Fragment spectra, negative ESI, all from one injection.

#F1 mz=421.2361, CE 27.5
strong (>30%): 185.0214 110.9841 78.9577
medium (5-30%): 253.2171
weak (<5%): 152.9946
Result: C20H38O7P-; most likely C20H39O7P as [M-H]-. No structure assigned.
Possible structures for C20H39O7P [M-H]- (probability): CCCCCCC=CCCCCCCCC(=O)OCC(O)COP(=O)(O)OC (in silico) (0.17); something else (0.83)
Annotated peaks: m/z 253.2171 C16H29O2-; m/z 185.0214 C4H10O6P-

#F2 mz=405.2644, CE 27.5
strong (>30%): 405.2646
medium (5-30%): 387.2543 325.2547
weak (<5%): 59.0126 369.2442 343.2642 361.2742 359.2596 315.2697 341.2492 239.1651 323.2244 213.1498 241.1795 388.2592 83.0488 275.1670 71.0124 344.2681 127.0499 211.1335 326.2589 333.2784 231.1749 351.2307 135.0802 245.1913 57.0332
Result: The ion is C24H37O5-.
Annotated peaks: m/z 405.2646 C24H37O5- precursor; m/z 387.2543 C24H35O4- loss of H2O; m/z 369.2442 C24H33O3- loss of 2 H2O; m/z 361.2742 C23H37O3- loss of CO2; m/z 359.2596 C23H35O3- loss of CH2O2; m/z 343.2642 C23H35O2- loss of CH2O3; m/z 341.2492 C23H33O2- loss of CH2O2 + H2O; m/z 325.2547 C23H33O- loss of CH4O4; m/z 315.2697 C22H35O- loss of C2H2O4; m/z 245.1913 C17H25O-; m/z 239.1651 C14H23O3-; m/z 231.1749 C16H23O-; m/z 213.1498 C12H21O3-; m/z 211.1335 C12H19O3-

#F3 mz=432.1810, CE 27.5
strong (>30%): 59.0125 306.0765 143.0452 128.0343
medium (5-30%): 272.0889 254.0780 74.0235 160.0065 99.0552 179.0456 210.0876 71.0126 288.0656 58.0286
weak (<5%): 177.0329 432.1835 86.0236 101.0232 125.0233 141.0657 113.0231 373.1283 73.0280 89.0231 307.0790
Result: C18H30N3O7S-; most likely C18H31N3O7S as [M-H]-. No structure assigned. Class: Carboxylic acids and derivatives.
Possible structures for C18H31N3O7S [M-H]- (probability): CCCCCC(CC=O)SCC(NC(=O)CCC(N)C(=O)O)C(=O)NCC(=O)O (0.11); CCCCCC(=O)CCSCC(NC(=O)CCC(N)C(=O)O)C(=O)NCC(=O)O (in silico) (0.11); something else (0.78)
Annotated peaks: m/z 432.1835 C18H30N3O7S- precursor; m/z 306.0765 C10H16N3O6S-; m/z 288.0656 C10H14N3O5S-; m/z 272.0889 C10H14N3O6-; m/z 254.0780 C10H12N3O5-; m/z 210.0876 C9H12N3O3-; m/z 179.0456 C8H7N2O3-; m/z 160.0065 C5H6NO3S-

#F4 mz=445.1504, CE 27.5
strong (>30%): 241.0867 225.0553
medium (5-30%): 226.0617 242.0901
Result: C23H25O9-; most likely C23H26O9 as [M-H]-. No structure assigned.
Annotated peaks: m/z 241.0867 C15H13O3-; m/z 225.0553 C14H9O3-

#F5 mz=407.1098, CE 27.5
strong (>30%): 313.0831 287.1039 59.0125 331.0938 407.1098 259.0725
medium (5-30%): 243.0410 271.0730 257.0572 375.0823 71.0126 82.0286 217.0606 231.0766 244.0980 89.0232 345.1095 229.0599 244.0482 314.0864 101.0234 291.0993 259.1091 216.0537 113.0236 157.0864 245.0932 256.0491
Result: C18H19N2O9-; most likely C18H20N2O9 as [M-H]-. No structure assigned.
Annotated peaks: m/z 407.1098 C18H19N2O9- precursor; m/z 375.0823 C17H15N2O8- loss of CH4O; m/z 345.1095 C17H17N2O6- loss of CH2O3; m/z 331.0938 C16H15N2O6- loss of C2H4O3; m/z 313.0831 C16H13N2O5- loss of C2H6O4; m/z 291.0993 C14H15N2O5-; m/z 287.1039 C15H15N2O4-; m/z 271.0730 C14H11N2O4-; m/z 259.1091 C14H15N2O3-; m/z 259.0725 C13H11N2O4-; m/z 257.0572 C13H9N2O4-; m/z 245.0932 C13H13N2O3-; m/z 244.0980 C14H14NO3-; m/z 243.0410 C12H7N2O4-; m/z 157.0864 C8H13O3-; m/z 113.0236 C5H5O3-

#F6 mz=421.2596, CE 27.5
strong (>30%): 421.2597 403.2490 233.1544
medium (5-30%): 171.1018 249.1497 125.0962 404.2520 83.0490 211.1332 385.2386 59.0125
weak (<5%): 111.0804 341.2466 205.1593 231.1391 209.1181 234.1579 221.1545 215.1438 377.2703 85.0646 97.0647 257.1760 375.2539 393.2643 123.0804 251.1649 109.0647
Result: The ion is C24H37O6-.
Annotated peaks: m/z 421.2597 C24H37O6- precursor; m/z 403.2490 C24H35O5- loss of H2O; m/z 385.2386 C24H33O4- loss of 2 H2O; m/z 377.2703 C23H37O4- loss of CO2; m/z 249.1497 C15H21O3-; m/z 233.1544 C15H21O2-; m/z 231.1391 C15H19O2-; m/z 221.1545 C14H21O2-; m/z 215.1438 C15H19O-; m/z 211.1332 C12H19O3-; m/z 209.1181 C12H17O3-; m/z 205.1593 C14H21O-; m/z 171.1018 C9H15O3-

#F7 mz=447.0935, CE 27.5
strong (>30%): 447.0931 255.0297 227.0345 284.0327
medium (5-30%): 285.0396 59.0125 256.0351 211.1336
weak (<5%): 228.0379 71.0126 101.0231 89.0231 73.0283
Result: Neutral formula C21H20O11 ([M-H]-); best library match Kaempferol-3-O-glucoside, SMILES O=c1c(OC2OC(CO)C(O)C(O)C2O)c(-c2ccc(O)cc2)oc2cc(O)cc(O)c12. Isomers are not excluded.
Annotated peaks: m/z 447.0931 C21H19O11- precursor; m/z 285.0396 C15H9O6-; m/z 284.0327 C15H8O6-•; m/z 227.0345 C13H7O4-

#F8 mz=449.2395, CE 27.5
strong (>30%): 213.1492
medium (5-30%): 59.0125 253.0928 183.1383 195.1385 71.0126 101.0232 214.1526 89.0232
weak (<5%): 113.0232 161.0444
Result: The ion is C21H37O10-.
Annotated peaks: m/z 253.0928 C9H17O8-; m/z 213.1492 C12H21O3-; m/z 195.1385 C12H19O2-; m/z 183.1383 C11H19O2-

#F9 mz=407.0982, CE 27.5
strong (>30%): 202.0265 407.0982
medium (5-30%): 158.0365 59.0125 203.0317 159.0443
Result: C19H19O10-; most likely C19H20O10 as [M-H]-. No structure assigned.
Possible structures for C19H20O10 [M-H]- (probability): CC(=O)OCC1OC(Oc2cc(C(=O)O)c(O)c3ccccc23)C(O)C(O)C1O (0.44); CC(=O)OC1C(O)C(CO)OC(Oc2cc(C(=O)O)c(O)c3ccccc23)C1O (in silico) (0.05); CC(=O)OC1C(CO)OC(Oc2cc(C(=O)O)c(O)c3ccccc23)C(O)C1O (in silico) (0.03); something else (0.48)
Annotated peaks: m/z 407.0982 C19H19O10- precursor; m/z 202.0265 C11H6O4-•; m/z 159.0443 C10H7O2-; m/z 158.0365 C10H6O2-•

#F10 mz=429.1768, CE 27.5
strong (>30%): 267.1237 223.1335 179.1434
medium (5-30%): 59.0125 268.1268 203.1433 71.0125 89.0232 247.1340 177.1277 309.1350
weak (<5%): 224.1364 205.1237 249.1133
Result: C20H29O10-; most likely C20H30O10 as [M-H]-. No structure assigned.
Annotated peaks: m/z 309.1350 C16H21O6-; m/z 267.1237 C14H19O5-; m/z 247.1340 C15H19O3-; m/z 223.1335 C13H19O3-; m/z 203.1433 C14H19O-; m/z 179.1434 C12H19O-; m/z 177.1277 C12H17O-

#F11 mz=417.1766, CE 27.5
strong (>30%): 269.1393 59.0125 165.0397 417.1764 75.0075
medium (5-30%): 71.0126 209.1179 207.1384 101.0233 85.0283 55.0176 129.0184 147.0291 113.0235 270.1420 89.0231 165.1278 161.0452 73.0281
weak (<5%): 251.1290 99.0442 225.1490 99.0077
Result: C19H29O10-; most likely C19H30O10 as [M-H]-. No structure assigned.
Annotated peaks: m/z 417.1764 C19H29O10- precursor; m/z 269.1393 C14H21O5-; m/z 251.1290 C14H19O4-; m/z 209.1179 C12H17O3-; m/z 207.1384 C13H19O2-; m/z 165.1278 C11H17O-; m/z 165.0397 C5H9O6-; m/z 161.0452 C6H9O5-; m/z 147.0291 C5H7O5-; m/z 99.0442 C5H7O2-

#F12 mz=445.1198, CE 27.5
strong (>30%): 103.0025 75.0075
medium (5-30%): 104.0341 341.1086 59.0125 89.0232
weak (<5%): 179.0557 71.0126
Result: Not annotated.

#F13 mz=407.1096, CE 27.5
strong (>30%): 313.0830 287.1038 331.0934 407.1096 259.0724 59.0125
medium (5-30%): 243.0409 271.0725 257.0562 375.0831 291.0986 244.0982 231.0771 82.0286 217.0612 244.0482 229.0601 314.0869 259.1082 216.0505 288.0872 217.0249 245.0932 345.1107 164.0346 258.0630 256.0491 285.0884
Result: C18H19N2O9-; most likely C18H20N2O9 as [M-H]-. No structure assigned.
Annotated peaks: m/z 407.1096 C18H19N2O9- precursor; m/z 375.0831 C17H15N2O8- loss of CH4O; m/z 331.0934 C16H15N2O6- loss of C2H4O3; m/z 313.0830 C16H13N2O5- loss of C2H6O4; m/z 291.0986 C14H15N2O5-; m/z 288.0872 C15H14NO5-; m/z 287.1038 C15H15N2O4-; m/z 285.0884 C15H13N2O4-; m/z 271.0725 C14H11N2O4-; m/z 259.1082 C14H15N2O3-; m/z 259.0724 C13H11N2O4-; m/z 258.0630 C10H12NO7-; m/z 257.0562 C13H9N2O4-; m/z 245.0932 C13H13N2O3-; m/z 244.0982 C14H14NO3-; m/z 243.0409 C12H7N2O4-; m/z 231.0771 C12H11N2O3-; m/z 217.0612 C11H9N2O3-; m/z 216.0505 C8H10NO6-; m/z 164.0346 C8H6NO3-

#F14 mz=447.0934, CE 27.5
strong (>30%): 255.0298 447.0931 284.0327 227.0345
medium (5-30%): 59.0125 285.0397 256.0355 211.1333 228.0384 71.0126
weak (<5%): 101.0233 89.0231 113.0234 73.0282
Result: [M-H]- of Kaempferol-3-O-glucoside (C21H20O11); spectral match. O=c1c(OC2OC(CO)C(O)C(O)C2O)c(-c2ccc(O)cc2)oc2cc(O)cc(O)c12 Regioisomers cannot be ruled out by MS2.
Annotated peaks: m/z 447.0931 C21H19O11- precursor; m/z 285.0397 C15H9O6-; m/z 284.0327 C15H8O6-•; m/z 227.0345 C13H7O4-

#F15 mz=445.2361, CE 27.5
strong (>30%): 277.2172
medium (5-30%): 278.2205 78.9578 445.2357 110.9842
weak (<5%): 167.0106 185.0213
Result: C22H38O7P-; most likely C22H39O7P as [M-H]-. No structure assigned.
Possible structures for C22H39O7P [M-H]- (probability): CCC=CCC=CCC=CCCCCCCCC(=O)OCC(O)COP(=O)(O)OC (in silico) (0.13); CCC=CCC=CCC=CCCCCCCCC(=O)OC(CO)COP(=O)(O)OC (in silico) (0.04); something else (0.83)
Annotated peaks: m/z 445.2357 C22H38O7P- precursor; m/z 277.2172 C18H29O2-

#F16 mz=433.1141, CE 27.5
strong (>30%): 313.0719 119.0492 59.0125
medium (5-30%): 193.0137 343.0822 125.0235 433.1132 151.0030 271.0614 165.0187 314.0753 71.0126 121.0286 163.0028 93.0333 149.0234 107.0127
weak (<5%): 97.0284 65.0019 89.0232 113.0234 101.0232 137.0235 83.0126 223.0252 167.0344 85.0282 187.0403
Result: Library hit: Hemiphloin; C21H22O10; [M-H]-; O=C1CC(c2ccc(O)cc2)Oc2cc(O)c(C3OC(CO)C(O)C(O)C3O)c(O)c21.
Annotated peaks: m/z 433.1132 C21H21O10- precursor; m/z 343.0822 C18H15O7- loss of C3H6O3; m/z 313.0719 C17H13O6-; m/z 271.0614 C15H11O5- (piece *c1c(O)cc2c(c1O)C(=O)CC(c1ccc(O)cc1)O2); m/z 223.0252 C10H7O6-; m/z 193.0137 C9H5O5-; m/z 187.0403 C11H7O3-; m/z 167.0344 C8H7O4-; m/z 165.0187 C8H5O4-; m/z 137.0235 C7H5O3-

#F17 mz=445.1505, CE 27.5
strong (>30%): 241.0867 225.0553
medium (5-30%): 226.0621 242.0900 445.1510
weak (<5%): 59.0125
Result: C23H25O9-; most likely C23H26O9 as [M-H]-. No structure assigned.
Annotated peaks: m/z 445.1510 C23H25O9- precursor; m/z 241.0867 C15H13O3-; m/z 225.0553 C14H9O3-

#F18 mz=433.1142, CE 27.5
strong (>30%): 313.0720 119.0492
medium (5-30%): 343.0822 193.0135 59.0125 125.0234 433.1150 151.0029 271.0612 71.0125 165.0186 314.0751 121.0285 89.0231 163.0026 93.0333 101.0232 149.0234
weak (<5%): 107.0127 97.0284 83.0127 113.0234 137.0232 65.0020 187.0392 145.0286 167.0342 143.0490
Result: Level 2: Hemiphloin | C21H22O10 | [M-H]- | C1(O)C(c2c(O)cc3c(c2O)C(=O)CC(c2ccc(O)cc2)O3)OC(CO)C(O)C1O Regioisomers cannot be ruled out by MS2.
Annotated peaks: m/z 433.1150 C21H21O10- precursor; m/z 343.0822 C18H15O7- loss of C3H6O3; m/z 313.0720 C17H13O6-; m/z 271.0612 C15H11O5- (piece *c1c(O)cc2c(c1O)C(=O)CC(c1ccc(O)cc1)O2); m/z 193.0135 C9H5O5-; m/z 187.0392 C11H7O3-; m/z 167.0342 C8H7O4-; m/z 165.0186 C8H5O4-; m/z 145.0286 C9H5O2-

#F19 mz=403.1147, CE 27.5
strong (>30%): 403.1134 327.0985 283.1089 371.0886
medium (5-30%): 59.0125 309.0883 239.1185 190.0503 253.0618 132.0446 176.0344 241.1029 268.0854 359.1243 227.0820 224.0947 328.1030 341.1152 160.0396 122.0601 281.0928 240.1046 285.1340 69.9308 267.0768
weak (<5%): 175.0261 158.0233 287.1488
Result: C19H19N2O8-; most likely C19H20N2O8 as [M-H]-. No structure assigned.
Annotated peaks: m/z 403.1134 C19H19N2O8- precursor; m/z 371.0886 C18H15N2O7- loss of CH4O; m/z 359.1243 C18H19N2O6- loss of CO2; m/z 341.1152 C18H17N2O5- loss of CH2O3; m/z 327.0985 C17H15N2O5- loss of C2H4O3; m/z 309.0883 C17H13N2O4- loss of C2H6O4; m/z 283.1089 C16H15N2O3-; m/z 281.0928 C16H13N2O3-; m/z 268.0854 C15H12N2O3-•; m/z 267.0768 C15H11N2O3-; m/z 253.0618 C14H9N2O3-; m/z 239.1185 C15H15N2O-; m/z 227.0820 C13H11N2O2-; m/z 224.0947 C14H12N2O-•; m/z 190.0503 C10H8NO3-; m/z 160.0396 C9H6NO2-; m/z 132.0446 C8H6NO-

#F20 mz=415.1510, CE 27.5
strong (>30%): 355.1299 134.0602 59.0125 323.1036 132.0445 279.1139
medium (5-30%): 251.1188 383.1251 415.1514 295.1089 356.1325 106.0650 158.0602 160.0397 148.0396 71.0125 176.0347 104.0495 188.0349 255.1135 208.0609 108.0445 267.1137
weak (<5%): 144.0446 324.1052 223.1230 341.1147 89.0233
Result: The ion is C21H23N2O7-.
Annotated peaks: m/z 415.1514 C21H23N2O7- precursor; m/z 383.1251 C20H19N2O6- loss of CH4O; m/z 355.1299 C19H19N2O5- loss of C2H4O2; m/z 323.1036 C18H15N2O4- loss of C3H8O3; m/z 295.1089 C17H15N2O3-; m/z 279.1139 C17H15N2O2-; m/z 267.1137 C16H15N2O2-; m/z 255.1135 C15H15N2O2-; m/z 251.1188 C16H15N2O-; m/z 208.0609 C10H10NO4-; m/z 188.0349 C10H6NO3-; m/z 176.0347 C9H6NO3-; m/z 160.0397 C9H6NO2-; m/z 148.0396 C8H6NO2-; m/z 144.0446 C9H6NO-

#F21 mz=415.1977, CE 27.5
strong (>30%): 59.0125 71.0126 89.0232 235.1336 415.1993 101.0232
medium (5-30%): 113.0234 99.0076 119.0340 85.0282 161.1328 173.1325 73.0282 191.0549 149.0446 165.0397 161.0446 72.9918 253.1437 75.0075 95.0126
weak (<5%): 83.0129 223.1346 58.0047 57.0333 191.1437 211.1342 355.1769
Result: No annotation.

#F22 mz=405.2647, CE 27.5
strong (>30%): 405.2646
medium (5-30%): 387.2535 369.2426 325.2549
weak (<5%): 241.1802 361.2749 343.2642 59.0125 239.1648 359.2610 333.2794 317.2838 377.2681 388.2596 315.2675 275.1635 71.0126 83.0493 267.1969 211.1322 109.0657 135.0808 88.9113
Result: The ion is C24H37O5-. Class: Steroids and steroid derivatives.
Annotated peaks: m/z 405.2646 C24H37O5- precursor; m/z 387.2535 C24H35O4- loss of H2O; m/z 369.2426 C24H33O3- loss of 2 H2O; m/z 361.2749 C23H37O3- loss of CO2; m/z 343.2642 C23H35O2- loss of CH2O3; m/z 333.2794 C22H37O2- loss of C2O3; m/z 325.2549 C23H33O- loss of CH4O4; m/z 267.1969 C16H27O3-; m/z 241.1802 C14H25O3-; m/z 239.1648 C14H23O3-; m/z 135.0808 C9H11O-; m/z 109.0657 C7H9O-; m/z 83.0493 C5H7O-

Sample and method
Organism listed for the study: Sesbania cannabina
Mass spectrometer: Q Exactive
Study: Reference metabolome of Sesbania cannabina, several tissues, redundant spectra removed
